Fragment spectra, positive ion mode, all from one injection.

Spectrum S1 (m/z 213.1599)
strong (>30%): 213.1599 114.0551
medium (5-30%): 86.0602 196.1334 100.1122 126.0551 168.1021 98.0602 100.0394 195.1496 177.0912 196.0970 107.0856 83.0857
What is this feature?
The ion is C11H21N2O2+. (p = 1.00). Retention 2.7 min.

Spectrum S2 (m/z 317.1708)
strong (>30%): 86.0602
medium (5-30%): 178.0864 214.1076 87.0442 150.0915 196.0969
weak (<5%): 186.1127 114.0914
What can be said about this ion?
Likely formula C14H24N2O6 ([M+H]+, ion C14H25N2O6+). Class: Carboxylic acids and derivatives. (p = 0.99). Retention 2.7 min.
Possible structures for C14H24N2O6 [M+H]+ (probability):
  4-{5-[(3-carboxypropyl)carbamoyl]pentanamido}butanoic acid, O=C(O)CCCNC(=O)CCCCC(=O)NCCCC(=O)O 53%
  none of these 47%

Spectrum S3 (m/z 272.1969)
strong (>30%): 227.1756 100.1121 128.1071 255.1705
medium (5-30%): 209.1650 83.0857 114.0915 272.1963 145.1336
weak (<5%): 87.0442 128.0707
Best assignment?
Ion formula probably C13H26N3O3+. Class: Carboxylic acids and derivatives. (p = 0.87). Retention 2.7 min.

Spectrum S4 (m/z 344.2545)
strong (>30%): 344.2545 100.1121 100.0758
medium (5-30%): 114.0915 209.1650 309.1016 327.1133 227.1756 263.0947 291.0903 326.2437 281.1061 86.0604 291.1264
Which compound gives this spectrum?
Likely formula C17H33N3O4 ([M+H]+, ion C17H34N3O4+). (p = 0.97). Retention 2.7 min.

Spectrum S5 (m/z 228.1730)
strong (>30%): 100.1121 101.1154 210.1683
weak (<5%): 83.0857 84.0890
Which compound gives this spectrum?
Unassigned. Retention 2.8 min.

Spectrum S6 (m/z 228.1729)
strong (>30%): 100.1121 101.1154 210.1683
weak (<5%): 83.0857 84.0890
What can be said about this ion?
No annotation. Retention 3.0 min.

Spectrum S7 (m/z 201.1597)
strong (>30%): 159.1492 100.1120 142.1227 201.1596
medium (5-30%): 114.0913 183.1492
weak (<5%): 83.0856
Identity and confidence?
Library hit: N,n'-diacetyl-1,6-diaminohexane; C10H20N2O2; [M+H]+; N(CCCCCCNC(C)=O)C(C)=O. (Organic acids and derivatives / Carboxylic acids and derivatives). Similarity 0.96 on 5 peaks. Retention 3.0 min.

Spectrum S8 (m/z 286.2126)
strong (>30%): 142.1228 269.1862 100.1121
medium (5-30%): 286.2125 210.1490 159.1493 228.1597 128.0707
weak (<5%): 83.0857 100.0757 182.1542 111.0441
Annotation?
Main product ions: 269.1862 C14H25N2O3+, 142.1228 C8H16NO+, 100.1121 C6H14N+. Likely formula C14H27N3O3 ([M+H]+, ion C14H28N3O3+). (p = 0.85). Retention 3.1 min.
Possible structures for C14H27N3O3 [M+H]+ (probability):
  CC(=O)NCCCCCCNC(=O)CCCCC(N)=O (in silico) 19%
  none of these 81%

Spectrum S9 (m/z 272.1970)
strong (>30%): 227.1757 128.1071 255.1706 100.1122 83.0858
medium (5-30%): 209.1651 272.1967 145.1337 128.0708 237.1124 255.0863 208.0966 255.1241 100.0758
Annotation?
Ion formula probably C13H26N3O3+. Class: Carboxylic acids and derivatives. (p = 0.87). Retention 3.2 min.

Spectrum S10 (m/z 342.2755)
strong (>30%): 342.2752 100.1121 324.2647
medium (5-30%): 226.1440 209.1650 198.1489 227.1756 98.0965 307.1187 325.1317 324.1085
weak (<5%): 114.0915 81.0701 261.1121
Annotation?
Likely formula C18H35N3O3 ([M+H]+, ion C18H36N3O3+). Class: Fatty Acyls. (p = 0.89). Retention 3.2 min.

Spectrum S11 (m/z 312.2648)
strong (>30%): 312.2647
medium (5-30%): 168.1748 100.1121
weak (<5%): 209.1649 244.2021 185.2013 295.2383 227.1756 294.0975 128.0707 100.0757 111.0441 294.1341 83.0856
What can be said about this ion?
The ion is C17H34N3O2+. (p = 0.97). Retention 3.2 min.

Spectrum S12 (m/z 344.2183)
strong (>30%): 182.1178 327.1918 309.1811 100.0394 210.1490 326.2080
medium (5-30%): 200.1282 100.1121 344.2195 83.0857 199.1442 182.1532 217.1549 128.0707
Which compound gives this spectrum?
Likely formula C16H29N3O5 ([M+H]+, ion C16H30N3O5+). (p = 0.94). Retention 3.4 min.

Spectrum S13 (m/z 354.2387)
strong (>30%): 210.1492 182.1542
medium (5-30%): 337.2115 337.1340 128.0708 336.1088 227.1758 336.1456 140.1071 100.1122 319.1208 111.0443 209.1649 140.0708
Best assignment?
The ion is C18H32N3O4+. (p = 0.99). Retention 3.4 min.

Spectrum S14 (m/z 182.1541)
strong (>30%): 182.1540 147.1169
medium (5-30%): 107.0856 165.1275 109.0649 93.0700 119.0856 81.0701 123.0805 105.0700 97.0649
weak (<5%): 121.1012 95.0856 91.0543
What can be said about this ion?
Fragments: 165.1275 C11H17O+, 147.1169 C11H15+, 107.0856 C8H11+. The ion is C11H20NO+. (p = 1.00) Co-elutes with S13, which gives this ion as a fragment: possibly formed in the source. Retention 3.5 min.

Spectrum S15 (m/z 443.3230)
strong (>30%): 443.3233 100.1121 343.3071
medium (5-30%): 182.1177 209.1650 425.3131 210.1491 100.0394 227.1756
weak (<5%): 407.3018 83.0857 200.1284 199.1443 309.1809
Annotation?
Likely formula C22H42N4O5 ([M+H]+, ion C22H43N4O5+). Class: Fatty Acyls. (p = 0.96). Retention 3.5 min.
Possible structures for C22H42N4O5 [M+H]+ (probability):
  NCCCCCCNC(=O)CCCCC(=O)NCCCCCCNC(=O)CCC(=O)O (in silico) 15%
  none of these 85%

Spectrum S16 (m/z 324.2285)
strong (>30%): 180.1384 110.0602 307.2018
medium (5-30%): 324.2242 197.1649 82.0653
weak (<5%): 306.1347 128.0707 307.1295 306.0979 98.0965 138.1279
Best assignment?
Peaks explained: 307.2018 C17H27N2O3+, 197.1649 C11H21N2O+, 180.1384 C11H18NO+, 110.0602 C6H8NO+. The ion is C17H30N3O3+. (p = 0.97). Retention 3.7 min.

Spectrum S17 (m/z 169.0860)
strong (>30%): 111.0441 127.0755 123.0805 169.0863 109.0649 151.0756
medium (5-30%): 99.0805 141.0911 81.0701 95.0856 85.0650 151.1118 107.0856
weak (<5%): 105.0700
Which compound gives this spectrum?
Unassigned. Retention 3.7 min.

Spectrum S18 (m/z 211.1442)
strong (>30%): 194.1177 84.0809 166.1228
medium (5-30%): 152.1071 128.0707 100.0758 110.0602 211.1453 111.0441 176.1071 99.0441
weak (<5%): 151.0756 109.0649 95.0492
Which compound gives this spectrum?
The ion is C11H19N2O2+. (p = 1.00). Retention 3.7 min.

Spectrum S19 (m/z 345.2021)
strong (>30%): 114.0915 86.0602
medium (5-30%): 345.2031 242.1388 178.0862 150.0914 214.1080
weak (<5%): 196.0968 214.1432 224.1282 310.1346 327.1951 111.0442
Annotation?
Fragments: 114.0915 C6H12NO+, 86.0602 C4H8NO+. Likely formula C16H28N2O6 ([M+H]+, ion C16H29N2O6+). Class: Carboxylic acids and derivatives. (p = 0.98). Retention 3.7 min.
Possible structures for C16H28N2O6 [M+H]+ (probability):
  O=C(O)CCCNC(=O)CCCCCCC(=O)NCCCC(=O)O 15%
  O=C(O)CCCCCNC(=O)CCCCC(=O)NCCCC(=O)O (in silico) 14%
  none of these 71%

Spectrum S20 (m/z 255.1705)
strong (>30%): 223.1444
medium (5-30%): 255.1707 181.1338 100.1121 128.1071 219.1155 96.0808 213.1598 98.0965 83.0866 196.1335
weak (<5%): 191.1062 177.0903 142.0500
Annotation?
The ion is C13H23N2O3+. Another ion of the same compound would help confirm this. (p = 0.91). Retention 3.8 min.

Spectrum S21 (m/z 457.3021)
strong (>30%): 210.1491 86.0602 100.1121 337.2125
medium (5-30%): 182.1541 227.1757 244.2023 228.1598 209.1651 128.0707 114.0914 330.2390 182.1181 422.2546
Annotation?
Likely formula C22H40N4O6 ([M+H]+, ion C22H41N4O6+). Class: Carboxylic acids and derivatives. (p = 0.97). Retention 3.9 min.
Possible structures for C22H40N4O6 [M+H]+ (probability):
  NC(=O)CCCCC(=O)NCCCCCCNC(=O)CCCCC(=O)NCCCC(=O)O (in silico) 16%
  none of these 84%

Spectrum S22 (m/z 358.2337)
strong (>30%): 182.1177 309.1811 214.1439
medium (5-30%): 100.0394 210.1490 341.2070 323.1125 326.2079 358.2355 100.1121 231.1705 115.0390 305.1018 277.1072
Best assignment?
Assigned ions: 341.2070 C17H29N2O5+, 309.1811 C16H25N2O4+, 214.1439 C11H20NO3+, 210.1490 C12H20NO2+, 182.1177 C10H16NO2+, 100.0394 C4H6NO2+. Likely formula C17H31N3O5 ([M+H]+, ion C17H32N3O5+). (p = 0.92). Retention 3.9 min.

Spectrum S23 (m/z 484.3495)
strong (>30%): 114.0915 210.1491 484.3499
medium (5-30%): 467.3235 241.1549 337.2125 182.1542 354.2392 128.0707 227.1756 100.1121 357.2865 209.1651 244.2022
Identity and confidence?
Fragment formulas: 210.1491 C12H20NO2+, 114.0915 C6H12NO+. Likely formula C24H45N5O5 ([M+H]+, ion C24H46N5O5+). (p = 0.98). Retention 3.9 min.

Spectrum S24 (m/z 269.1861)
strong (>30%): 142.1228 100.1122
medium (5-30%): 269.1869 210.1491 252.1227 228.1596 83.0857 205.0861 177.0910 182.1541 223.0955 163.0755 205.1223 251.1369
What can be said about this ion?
The ion is C14H25N2O3+. Another ion of the same compound would help confirm this. (p = 0.94). Retention 4.0 min.

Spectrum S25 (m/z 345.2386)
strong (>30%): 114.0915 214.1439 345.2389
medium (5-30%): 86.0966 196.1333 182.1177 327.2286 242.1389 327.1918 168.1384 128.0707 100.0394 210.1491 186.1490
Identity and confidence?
Likely formula C17H32N2O5 ([M+H]+, ion C17H33N2O5+). Class: Fatty Acyls. (p = 0.96). Retention 4.0 min.

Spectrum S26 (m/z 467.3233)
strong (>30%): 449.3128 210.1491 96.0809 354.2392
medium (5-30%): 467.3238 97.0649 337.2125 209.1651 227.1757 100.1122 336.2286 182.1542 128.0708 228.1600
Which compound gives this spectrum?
The ion is C24H43N4O5+. Class: Lactams. (p = 0.99). Retention 4.0 min.

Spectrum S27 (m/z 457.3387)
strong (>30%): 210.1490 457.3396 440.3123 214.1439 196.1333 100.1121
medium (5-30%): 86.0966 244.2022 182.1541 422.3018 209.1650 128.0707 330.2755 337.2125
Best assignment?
Peaks explained: 440.3123 C23H42N3O5+, 214.1439 C11H20NO3+, 210.1490 C12H20NO2+, 196.1333 C11H18NO2+. Likely formula C23H44N4O5 ([M+H]+, ion C23H45N4O5+). (p = 0.87). Retention 4.0 min.

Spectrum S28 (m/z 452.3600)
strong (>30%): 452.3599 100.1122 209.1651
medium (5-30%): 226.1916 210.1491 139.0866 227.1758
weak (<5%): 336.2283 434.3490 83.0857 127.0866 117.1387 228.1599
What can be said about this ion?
Ion C24H46N5O3+; neutral C24H45N5O3, RDBE 5; structure open. Retention 4.1 min.

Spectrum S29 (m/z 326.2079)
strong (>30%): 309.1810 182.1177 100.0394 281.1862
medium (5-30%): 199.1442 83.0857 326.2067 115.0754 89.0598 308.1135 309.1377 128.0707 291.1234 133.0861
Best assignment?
The ion is C16H28N3O4+. Class: Carboxylic acids and derivatives. (p = 0.98). Retention 4.1 min.

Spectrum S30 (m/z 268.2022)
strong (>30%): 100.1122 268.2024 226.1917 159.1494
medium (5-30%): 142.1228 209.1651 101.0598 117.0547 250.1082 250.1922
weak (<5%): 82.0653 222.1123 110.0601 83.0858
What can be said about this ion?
Main product ions: 226.1917 C12H24N3O+, 100.1122 C6H14N+. Likely formula C14H25N3O2 ([M+H]+, ion C14H26N3O2+). (p = 0.98). Retention 4.2 min.

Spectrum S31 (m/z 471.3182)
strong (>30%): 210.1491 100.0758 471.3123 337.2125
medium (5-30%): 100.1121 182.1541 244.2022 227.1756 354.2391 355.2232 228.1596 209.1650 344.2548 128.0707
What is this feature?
Fragments: 210.1491 C12H20NO2+, 100.0758 C5H10NO+. Likely formula C23H42N4O6 ([M+H]+, ion C23H43N4O6+). (p = 0.87). Retention 4.2 min.

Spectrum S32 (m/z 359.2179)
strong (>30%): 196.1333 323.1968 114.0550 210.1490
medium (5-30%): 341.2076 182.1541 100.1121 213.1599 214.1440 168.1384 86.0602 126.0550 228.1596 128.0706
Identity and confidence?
Likely formula C17H30N2O6 ([M+H]+, ion C17H31N2O6+). (p = 1.00). Retention 4.2 min.
Possible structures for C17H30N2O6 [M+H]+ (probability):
  O=C(O)CCCCC(=O)NCCCCCCNC(=O)CCCC(=O)O (in silico) 13%
  none of these 87%

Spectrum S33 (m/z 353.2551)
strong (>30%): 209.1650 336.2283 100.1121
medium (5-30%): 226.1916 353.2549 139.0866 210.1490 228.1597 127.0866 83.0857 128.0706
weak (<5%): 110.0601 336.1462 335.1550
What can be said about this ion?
Fragment formulas: 336.2283 C18H30N3O3+, 209.1650 C12H21N2O+, 100.1121 C6H14N+. The ion is C18H33N4O3+. (p = 0.95). Retention 4.2 min.

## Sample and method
Source given for the study: environmental samples
Mass spectrometer: Q Exactive
Preparation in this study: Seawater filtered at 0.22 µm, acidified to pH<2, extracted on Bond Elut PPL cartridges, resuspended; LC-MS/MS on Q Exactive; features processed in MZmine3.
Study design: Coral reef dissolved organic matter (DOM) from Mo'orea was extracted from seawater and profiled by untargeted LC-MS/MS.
Material: seawater DOM (PPL extract)
Method: Q Exactive LC-MS/MS, PPL extract
Setting: coral reef, Mo'orea
Title: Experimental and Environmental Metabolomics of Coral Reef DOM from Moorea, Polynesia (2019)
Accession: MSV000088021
